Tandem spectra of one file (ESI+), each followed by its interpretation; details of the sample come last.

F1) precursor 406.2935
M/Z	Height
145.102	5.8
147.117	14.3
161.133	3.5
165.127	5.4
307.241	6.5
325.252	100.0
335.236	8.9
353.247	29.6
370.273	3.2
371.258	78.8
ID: The ion is C24H40NO4+. (p = 1.00). Eluted at 6.3 min.
Annotated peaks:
145.102 C11H13+
147.117 C11H15+
165.127 C11H17O+
307.241 C23H31+ (CH9NO4 lost)
325.252 C23H33O+ (CH7NO3 lost)
335.236 C24H31O+ (H9NO3 lost)
353.247 C24H33O2+ (2 H2O + NH3 lost)
371.258 C24H35O3+ (H2O + NH3 lost)

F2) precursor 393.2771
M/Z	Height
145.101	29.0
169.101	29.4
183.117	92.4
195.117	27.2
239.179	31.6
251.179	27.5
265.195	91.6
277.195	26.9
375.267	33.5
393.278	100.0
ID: The ion is C27H37O2+. (p = 0.97). Eluted at 6.1 min.
Annotated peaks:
145.101 C11H13+
169.101 C13H13+
183.117 C14H15+
195.117 C15H15+ (C12H22O2 lost)
239.179 C18H23+ (C9H14O2 lost)
251.179 C19H23+ (C8H14O2 lost)
265.195 C20H25+ (C7H12O2 lost)
277.195 C21H25+ (C6H12O2 lost)
375.267 C27H35O+ (H2O lost)
393.278 C27H37O2+ precursor

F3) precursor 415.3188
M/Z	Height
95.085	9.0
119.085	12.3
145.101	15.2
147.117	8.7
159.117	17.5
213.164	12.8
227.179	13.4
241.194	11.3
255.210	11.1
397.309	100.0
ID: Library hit: trihydroxycholestanoic acid; C27H46O5; [M+H-2H2O]+; CC(CCCC(C)C1CCC2C3C(O)CC4CC(O)CCC4(C)C3CC(O)C12C)C(=O)O. Eluted at 6.7 min.
Annotated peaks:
95.085 C7H11+
119.085 C9H11+
145.101 C11H13+
147.117 C11H15+
159.117 C12H15+
213.164 C16H21+
227.179 C17H23+ (C10H20O3 lost)
241.194 C18H25+ (C9H18O3 lost)
255.210 C19H27+ (C8H16O3 lost)
397.309 C27H41O2+ (H2O lost)

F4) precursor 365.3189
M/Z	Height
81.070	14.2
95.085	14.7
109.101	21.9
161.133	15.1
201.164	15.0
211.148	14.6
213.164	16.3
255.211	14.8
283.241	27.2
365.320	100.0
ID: The ion is C27H41+. (p = 0.99). Eluted at 6.3 min.
Annotated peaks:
81.070 C6H9+
95.085 C7H11+
109.101 C8H13+
161.133 C12H17+
201.164 C15H21+ (C12H20 lost)
211.148 C16H19+ (C11H22 lost)
213.164 C16H21+ (C11H20 lost)
255.211 C19H27+ (C8H14 lost)
283.241 C21H31+ (C6H10 lost)
365.320 C27H41+ precursor

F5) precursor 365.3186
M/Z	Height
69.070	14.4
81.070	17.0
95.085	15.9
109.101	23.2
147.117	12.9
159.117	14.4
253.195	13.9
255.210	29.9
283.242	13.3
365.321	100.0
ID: The ion is C27H41+. (p = 0.99). Eluted at 7.0 min.
Annotated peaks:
69.070 C5H9+
81.070 C6H9+
95.085 C7H11+
109.101 C8H13+
147.117 C11H15+
159.117 C12H15+
253.195 C19H25+ (C8H16 lost)
255.210 C19H27+ (C8H14 lost)
283.242 C21H31+ (C6H10 lost)
365.321 C27H41+ precursor

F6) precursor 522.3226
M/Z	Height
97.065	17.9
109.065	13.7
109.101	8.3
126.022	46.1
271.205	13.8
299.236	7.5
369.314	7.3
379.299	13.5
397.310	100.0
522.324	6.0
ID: Likely formula C29H47NO5S ([M+H]+, ion C29H48NO5S+). (p = 0.90). Eluted at 6.7 min.
Annotated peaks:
97.065 C6H9O+
109.065 C7H9O+
109.101 C8H13+
126.022 C2H8NO3S+
271.205 C19H27O+
299.236 C21H31O+
369.314 C26H41O+ (C3H7NO4S lost)
379.299 C27H39O+ (C2H9NO4S lost)
397.310 C27H41O2+ (C2H7NO3S lost)
522.324 C29H48NO5S+ precursor

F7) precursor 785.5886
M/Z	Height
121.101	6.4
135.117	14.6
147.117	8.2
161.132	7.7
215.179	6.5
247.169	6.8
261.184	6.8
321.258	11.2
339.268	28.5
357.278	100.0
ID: The ion is C48H81O8+. Class: Steroids and steroid derivatives. (p = 1.00). Eluted at 6.1 min.
Chance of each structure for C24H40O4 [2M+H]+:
Deoxycholic acid, CC(CCC(=O)O)C1CCC2C3CCC4CC(O)CCC4(C)C3CC(O)C12C, p=0.30
ChenoDeoxyCholic acid, CC(CCC(=O)O)C1CCC2C3C(O)CC4CC(O)CCC4(C)C3CCC12C, p=0.14
Hyodeoxycholic acid, CC(CCC(=O)O)C1CCC2C3CC(O)C4CC(O)CCC4(C)C3CCC12C, p=0.07
1beta,3alpha-Dihydroxy-5beta-cholan-24-oic Acid, CC(CCC(=O)O)C1CCC2C3CCC4CC(O)CC(O)C4(C)C3CCC12C, p=0.04
CC(CCC(=O)O)C1CCC2C3CCC4CC(O)CCC4(C)C3C(O)CC12C, p=0.04
something else, p=0.41
Annotated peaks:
121.101 C9H13+
135.117 C10H15+
147.117 C11H15+
161.132 C12H17+
215.179 C16H23+
247.169 C16H23O2+
261.184 C17H25O2+
321.258 C24H33+
339.268 C24H35O+
357.278 C24H37O2+

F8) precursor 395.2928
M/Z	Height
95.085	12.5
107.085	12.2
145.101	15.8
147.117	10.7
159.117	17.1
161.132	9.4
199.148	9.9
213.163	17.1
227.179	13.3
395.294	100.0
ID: The ion is C27H39O2+. Class: Steroids and steroid derivatives. (p = 0.99). Eluted at 6.5 min.
Annotated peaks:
95.085 C7H11+
107.085 C8H11+
145.101 C11H13+
147.117 C11H15+
159.117 C12H15+
161.132 C12H17+
199.148 C15H19+ (C12H20O2 lost)
213.163 C16H21+ (C11H18O2 lost)
227.179 C17H23+ (C10H16O2 lost)
395.294 C27H39O2+ precursor

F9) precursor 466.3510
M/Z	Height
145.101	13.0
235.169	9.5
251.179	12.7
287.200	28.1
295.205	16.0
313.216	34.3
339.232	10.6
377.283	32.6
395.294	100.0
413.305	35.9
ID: Likely formula C27H44O5 ([M+NH4]+, ion C27H48NO5+). (p = 0.95). Eluted at 6.3 min.
Chance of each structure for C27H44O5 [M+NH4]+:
3alpha,12alpha-Dihydroxy-7-oxo-5beta-cholestan-26-oic acid, CC(CCCC(C)C1CCC2C3C(=O)CC4CC(O)CCC4(C)C3CC(O)C12C)C(=O)O, p=0.15
CC1(C)CCC(C(C)(O)C2CCC3(O)C4=CCC5CC(O)C(O)CC5(C)C4CCC23C)O1, p=0.04
something else, p=0.81
Annotated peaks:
145.101 C11H13+
235.169 C15H23O2+
251.179 C19H23+
377.283 C27H37O+ (H11NO4 lost)
395.294 C27H39O2+ (H9NO3 lost)
413.305 C27H41O3+ (2 H2O + NH3 lost)

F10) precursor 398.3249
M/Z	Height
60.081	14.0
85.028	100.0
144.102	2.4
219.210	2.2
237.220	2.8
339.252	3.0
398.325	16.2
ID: The ion is C23H44NO4+. (p = 1.00). Eluted at 6.4 min.
Annotated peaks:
60.081 C3H10N+
85.028 C4H5O2+
398.325 C23H44NO4+ precursor

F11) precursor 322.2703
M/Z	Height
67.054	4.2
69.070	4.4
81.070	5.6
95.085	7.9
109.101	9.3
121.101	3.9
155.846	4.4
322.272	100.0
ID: The ion is C18H37NNaO2+. Another ion of the same compound would help confirm this. (p = 0.96). Eluted at 6.4 min.
Annotated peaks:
67.054 C5H7+
69.070 C5H9+
81.070 C6H9+
95.085 C7H11+
109.101 C8H13+
121.101 C9H13+
322.272 C18H37NNaO2+ precursor

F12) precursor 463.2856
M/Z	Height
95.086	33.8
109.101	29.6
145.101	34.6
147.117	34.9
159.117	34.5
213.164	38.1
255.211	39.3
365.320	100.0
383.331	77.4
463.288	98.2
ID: Likely formula C27H46O6S ([M+H-2H2O]+, ion C27H43O4S+). (p = 0.90). Eluted at 6.2 min.
Annotated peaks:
95.086 C7H11+
109.101 C8H13+
145.101 C11H13+
147.117 C11H15+
159.117 C12H15+
213.164 C16H21+
255.211 C19H27+
365.320 C27H41+ (H2O4S lost)
383.331 C27H43O+ (SO3 lost)
463.288 C27H43O4S+ precursor

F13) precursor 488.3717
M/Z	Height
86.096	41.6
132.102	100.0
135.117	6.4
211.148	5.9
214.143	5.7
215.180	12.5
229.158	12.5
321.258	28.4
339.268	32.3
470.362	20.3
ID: The ion is C30H50NO4+. (p = 1.00). Eluted at 6.8 min.
Annotated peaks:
86.096 C5H12N+
132.102 C6H14NO2+
135.117 C10H15+
211.148 C16H19+
214.143 C11H20NO3+
215.180 C16H23+
229.158 C16H21O+
339.268 C24H35O+ (C6H15NO3 lost)
470.362 C30H48NO3+ (H2O lost)

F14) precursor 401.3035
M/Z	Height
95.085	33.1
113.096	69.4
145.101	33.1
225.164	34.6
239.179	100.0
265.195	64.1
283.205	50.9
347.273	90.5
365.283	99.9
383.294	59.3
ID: The ion is C26H41O3+. (p = 0.99). Eluted at 6.4 min.
Chance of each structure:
Inecalcitol, CC(CC#CC(C)(C)O)C1CCC2C(=CC=C3CC(O)CC(O)C3)CCCC21C as [M+H]+, p=0.16
CCC(=O)CCC(C)C1CCC2C3C(=O)CC4CC(O)CCC4(C)C3CC(O)C12C as [M+H-H2O]+ (in silico), p=0.09
something else, p=0.75
Annotated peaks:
95.085 C7H11+
113.096 C7H13O+
145.101 C11H13+
225.164 C17H21+ (C9H20O3 lost)
239.179 C18H23+ (C8H18O3 lost)
283.205 C20H27O+ (C6H14O2 lost)
347.273 C26H35+ (3 H2O lost)
365.283 C26H37O+ (2 H2O lost)
383.294 C26H39O2+ (H2O lost)

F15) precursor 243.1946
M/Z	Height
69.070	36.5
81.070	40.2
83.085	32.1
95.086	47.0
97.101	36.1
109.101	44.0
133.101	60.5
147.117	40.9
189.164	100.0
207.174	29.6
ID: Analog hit: 16-hydroxypalmitic acid | O=C(O)CCCCCCCCCCCCCCCO | [M+H]+ | delta -30.0470 | -C2H6. (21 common, 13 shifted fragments) Likely C14H26O3, observed as [M+H]+. The scaffold is a hypothesis. Eluted at 6.2 min.
Annotated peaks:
69.070 C5H9+ (C9H18O3 lost)
81.070 C6H9+ (C8H18O3 lost)
83.085 C6H11+ (C8H16O3 lost)
95.086 C7H11+ (C7H16O3 lost)
97.101 C7H13+ (C7H14O3 lost)
109.101 C8H13+ (C6H14O3 lost)
133.101 C10H13+ (C4H14O3 lost)
147.117 C11H15+ (C3H12O3 lost)
189.164 C14H21+ (3 H2O lost)
207.174 C14H23O+ (2 H2O lost)

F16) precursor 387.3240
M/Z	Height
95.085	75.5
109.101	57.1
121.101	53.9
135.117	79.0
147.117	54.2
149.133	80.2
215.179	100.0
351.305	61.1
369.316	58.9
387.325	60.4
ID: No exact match. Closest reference: 24(S)-hydroxycholesterol, CC(C)C(O)CCC(C)C1CCC2C3CC=C4CC(O)CCC4(C)C3CCC12C ([M+H-H2O]+ 385.3465), shifted by +1.9793 (+O -CH2). 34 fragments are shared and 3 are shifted. Ion formula C26H43O2+. The link is tentative. Eluted at 6.6 min.
Annotated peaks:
95.085 C7H11+
109.101 C8H13+
121.101 C9H13+
135.117 C10H15+
147.117 C11H15+
149.133 C11H17+
215.179 C16H23+ (C10H20O2 lost)
369.316 C26H41O+ (H2O lost)
387.325 C26H43O2+ precursor

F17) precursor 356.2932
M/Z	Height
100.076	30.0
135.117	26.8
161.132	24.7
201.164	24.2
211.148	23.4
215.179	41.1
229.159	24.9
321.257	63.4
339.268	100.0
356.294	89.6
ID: The ion is C24H38NO+. (p = 0.99). Eluted at 6.0 min.
Annotated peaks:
100.076 C5H10NO+
135.117 C10H15+
161.132 C12H17+ (C12H21NO lost)
201.164 C15H21+ (C9H17NO lost)
211.148 C16H19+ (C8H19NO lost)
215.179 C16H23+ (C8H15NO lost)
229.159 C16H21O+ (C8H17N lost)
321.257 C24H33+ (H2O + NH3 lost)
339.268 C24H35O+ (NH3 lost)
356.294 C24H38NO+ precursor

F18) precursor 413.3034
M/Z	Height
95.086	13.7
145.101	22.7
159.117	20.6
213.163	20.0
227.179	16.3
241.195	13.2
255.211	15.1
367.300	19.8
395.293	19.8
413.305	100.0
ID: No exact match. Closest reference: Latimerol, CC(CCCC(CO)CO)C1CCC2C3C(O)CC4CC(O)CCC4(C)C3CC(O)C12C ([M+H-2H2O]+ 417.3363), shifted by -4.0313 (-H4). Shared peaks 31, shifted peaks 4. Ion formula C27H41O3+. The formula is firmer than the structure. Eluted at 6.0 min.
Annotated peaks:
95.086 C7H11+
145.101 C11H13+
159.117 C12H15+
213.163 C16H21+
227.179 C17H23+ (C10H18O3 lost)
241.195 C18H25+ (C9H16O3 lost)
255.211 C19H27+ (C8H14O3 lost)
395.293 C27H39O2+ (H2O lost)
413.305 C27H41O3+ precursor

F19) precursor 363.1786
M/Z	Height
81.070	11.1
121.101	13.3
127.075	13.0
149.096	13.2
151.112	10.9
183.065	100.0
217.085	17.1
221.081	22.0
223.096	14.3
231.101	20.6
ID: Likely formula C20H26O6 ([M+H]+, ion C20H27O6+). (p = 0.82). Eluted at 6.1 min.
Chance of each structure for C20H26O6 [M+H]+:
COC1=C(O)C(=O)C(C)=C(CC=C(C)CCC=C(C)CCC(=O)O)C1=O (in silico), p=0.14
COC1=C(OC)C(=O)C(CC=C(C)CCC=C(C)CCC(=O)O)=CC1=O (in silico), p=0.03
something else, p=0.83
Annotated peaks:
81.070 C6H9+
121.101 C9H13+
127.075 C7H11O2+
149.096 C10H13O+
151.112 C10H15O+
183.065 C9H11O4+ (C11H16O2 lost)
217.085 C13H13O3+ (C7H14O3 lost)
221.081 C12H13O4+ (C8H14O2 lost)
223.096 C12H15O4+ (C8H12O2 lost)
231.101 C14H15O3+ (C6H12O3 lost)

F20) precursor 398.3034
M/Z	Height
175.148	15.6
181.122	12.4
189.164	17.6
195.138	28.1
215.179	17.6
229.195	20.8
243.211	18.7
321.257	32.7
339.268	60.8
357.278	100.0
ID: Tentative composition C26H40NO2+. (p = 0.65). Eluted at 6.7 min.
Annotated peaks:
175.148 C13H19+
181.122 C11H17O2+
189.164 C14H21+
195.138 C12H19O2+
215.179 C16H23+ (C10H17NO2 lost)
229.195 C17H25+ (C9H15NO2 lost)
243.211 C18H27+ (C8H13NO2 lost)
321.257 C24H33+ (C2H7NO2 lost)
339.268 C24H35O+ (C2H5NO lost)
357.278 C24H37O2+ (C2H3N lost)

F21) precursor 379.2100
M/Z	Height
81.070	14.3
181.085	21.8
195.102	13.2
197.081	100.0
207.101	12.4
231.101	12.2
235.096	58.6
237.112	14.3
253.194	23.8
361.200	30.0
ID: Likely formula C21H30O6 ([M+H]+, ion C21H31O6+). (p = 0.70). Eluted at 6.8 min.
Chance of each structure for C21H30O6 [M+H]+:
CCCCCCCCCC(=CC1=C(C)C(=O)C(OC)=C(OC)C1=O)C(=O)O, p=0.36
something else, p=0.64
Annotated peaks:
81.070 C6H9+
181.085 C10H13O3+ (C11H18O3 lost)
195.102 C11H15O3+ (C10H16O3 lost)
197.081 C10H13O4+ (C11H18O2 lost)
207.101 C12H15O3+ (C9H16O3 lost)
231.101 C14H15O3+ (C7H16O3 lost)
235.096 C13H15O4+ (C8H16O2 lost)
237.112 C13H17O4+ (C8H14O2 lost)
253.194 C19H25+ (C2H6O6 lost)
361.200 C21H29O5+ (H2O lost)

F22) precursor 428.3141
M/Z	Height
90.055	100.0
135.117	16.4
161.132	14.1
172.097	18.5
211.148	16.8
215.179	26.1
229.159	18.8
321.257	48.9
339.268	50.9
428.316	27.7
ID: The ion is C27H42NO3+. Class: Steroids and steroid derivatives. (p = 1.00). Eluted at 6.0 min.
Annotated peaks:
90.055 C3H8NO2+
135.117 C10H15+
161.132 C12H17+
172.097 C8H14NO3+
211.148 C16H19+
215.179 C16H23+
229.159 C16H21O+ (C11H21NO2 lost)
321.257 C24H33+ (C3H9NO3 lost)
339.268 C24H35O+ (C3H7NO2 lost)
428.316 C27H42NO3+ precursor

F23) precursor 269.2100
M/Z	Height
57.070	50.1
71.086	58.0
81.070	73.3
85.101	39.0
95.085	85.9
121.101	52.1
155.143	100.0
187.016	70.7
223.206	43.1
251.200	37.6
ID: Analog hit: 8-hydroxy-8-(3-octyloxiran-2-yl)octanoic acid | CCCCCCCCC1OC1C(O)CCCCCCC(=O)O | [M+H-H2O]+ | delta -28.0313 | -C2H4. (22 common, 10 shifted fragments) Ion formula C16H29O3+. Treat the relationship as a lead only. Eluted at 6.6 min.
Annotated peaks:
57.070 C4H9+
71.086 C5H11+ (C11H18O3 lost)
81.070 C6H9+ (C10H20O3 lost)
85.101 C6H13+ (C10H16O3 lost)
95.085 C7H11+ (C9H18O3 lost)
121.101 C9H13+ (C7H16O3 lost)
155.143 C10H19O+ (C6H10O2 lost)
223.206 C15H27O+ (CH2O2 lost)
251.200 C16H27O2+ (H2O lost)

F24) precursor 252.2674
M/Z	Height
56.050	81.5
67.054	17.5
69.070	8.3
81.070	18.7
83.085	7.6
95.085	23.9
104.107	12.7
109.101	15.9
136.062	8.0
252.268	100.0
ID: The ion is C17H34N+. (p = 0.99). Eluted at 6.1 min.
Annotated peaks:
56.050 C3H6N+ (C14H28 lost)
67.054 C5H7+ (C12H27N lost)
69.070 C5H9+ (C12H25N lost)
81.070 C6H9+ (C11H25N lost)
83.085 C6H11+ (C11H23N lost)
95.085 C7H11+ (C10H23N lost)
109.101 C8H13+ (C9H21N lost)
252.268 C17H34N+ precursor

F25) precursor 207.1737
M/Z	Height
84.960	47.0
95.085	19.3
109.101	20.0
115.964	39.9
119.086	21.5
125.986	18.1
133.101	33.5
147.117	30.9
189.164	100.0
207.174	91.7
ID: The ion is C14H23O+. (p = 1.00). Eluted at 6.2 min.
Annotated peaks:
95.085 C7H11+ (C7H12O lost)
109.101 C8H13+ (C6H10O lost)
119.086 C9H11+ (C5H12O lost)
133.101 C10H13+ (C4H10O lost)
147.117 C11H15+ (C3H8O lost)
189.164 C14H21+ (H2O lost)
207.174 C14H23O+ precursor

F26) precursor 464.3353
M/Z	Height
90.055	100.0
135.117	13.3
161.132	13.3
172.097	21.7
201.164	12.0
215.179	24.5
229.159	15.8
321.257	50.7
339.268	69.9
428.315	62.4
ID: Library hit: Ala-DCA; C27H45NO5; [M+H]+; CC(NC(=O)CCC(C)C1CCC2C3CCC4CC(O)CCC4(C)C3CC(O)C12C)C(=O)O. The isomer Alanine conjugated chenodeoxycholic acid (CC(NC(=O)CCC(C)C1CCC2C3C(O)CC4CC(O)CCC4(C)C3CCC12C)C(=O)O) fits about as well. Eluted at 6.0 min.
Annotated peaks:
90.055 C3H8NO2+
135.117 C10H15+
161.132 C12H17+
172.097 C8H14NO3+
201.164 C15H21+
215.179 C16H23+
229.159 C16H21O+
321.257 C24H33+ (C3H13NO5 lost)
339.268 C24H35O+ (C3H11NO4 lost)
428.315 C27H42NO3+ (2 H2O lost)

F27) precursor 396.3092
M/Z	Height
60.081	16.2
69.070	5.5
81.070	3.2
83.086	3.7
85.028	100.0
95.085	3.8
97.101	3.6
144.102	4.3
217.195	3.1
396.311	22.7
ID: The ion is C23H42NO4+. Class: Fatty Acyls. (p = 1.00). Eluted at 6.1 min.
Annotated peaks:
60.081 C3H10N+
69.070 C5H9+
85.028 C4H5O2+
144.102 C7H14NO2+
396.311 C23H42NO4+ precursor

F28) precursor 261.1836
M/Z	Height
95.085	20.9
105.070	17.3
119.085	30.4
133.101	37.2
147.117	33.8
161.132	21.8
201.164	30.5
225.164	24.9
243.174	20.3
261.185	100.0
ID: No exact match. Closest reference: Walleminone, C=C1CC(O)C(O)C(C)C(=O)CC2C1CC2(C)C ([M+H-H2O]+ 235.1693), shifted by +26.0157 (+C2H2). (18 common, 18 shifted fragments) That gives C17H25O2+. Suggests C2H2 more (two carbons and a double bond). Treat the relationship as a lead only. Eluted at 6.7 min.
Annotated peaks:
95.085 C7H11+ (C10H14O2 lost)
105.070 C8H9+ (C9H16O2 lost)
119.085 C9H11+ (C8H14O2 lost)
133.101 C10H13+ (C7H12O2 lost)
147.117 C11H15+ (C6H10O2 lost)
161.132 C12H17+ (C5H8O2 lost)
201.164 C15H21+ (C2H4O2 lost)
225.164 C17H21+ (2 H2O lost)
243.174 C17H23O+ (H2O lost)
261.185 C17H25O2+ precursor

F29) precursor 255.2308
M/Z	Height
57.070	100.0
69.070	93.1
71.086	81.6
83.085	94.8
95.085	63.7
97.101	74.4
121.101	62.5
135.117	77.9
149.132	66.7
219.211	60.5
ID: The ion is C16H31O2+. (p = 1.00). Eluted at 7.0 min.
Annotated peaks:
57.070 C4H9+ (C12H22O2 lost)
69.070 C5H9+ (C11H22O2 lost)
71.086 C5H11+ (C11H20O2 lost)
83.085 C6H11+ (C10H20O2 lost)
95.085 C7H11+ (C9H20O2 lost)
97.101 C7H13+ (C9H18O2 lost)
121.101 C9H13+ (C7H18O2 lost)
135.117 C10H15+ (C6H16O2 lost)
219.211 C16H27+ (2 H2O lost)

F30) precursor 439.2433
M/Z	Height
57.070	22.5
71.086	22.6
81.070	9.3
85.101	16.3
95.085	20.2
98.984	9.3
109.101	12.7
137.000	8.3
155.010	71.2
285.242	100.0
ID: The ion is C20H40O8P+. (p = 0.97). Eluted at 6.8 min.
Annotated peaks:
57.070 C4H9+
71.086 C5H11+
81.070 C6H9+
85.101 C6H13+
95.085 C7H11+
98.984 H4O4P+
109.101 C8H13+
137.000 C3H6O4P+
155.010 C3H8O5P+
285.242 C17H33O3+ (C3H7O5P lost)

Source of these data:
Species: Panthera pardus
Mass spectrometer: Q Exactive
Preparation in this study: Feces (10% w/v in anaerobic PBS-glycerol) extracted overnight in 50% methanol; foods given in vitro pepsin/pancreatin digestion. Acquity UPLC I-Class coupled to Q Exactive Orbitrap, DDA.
Method: LC-MS/MS, Q Exactive, DDA
Extract: 50% methanol
Material: feces
Study: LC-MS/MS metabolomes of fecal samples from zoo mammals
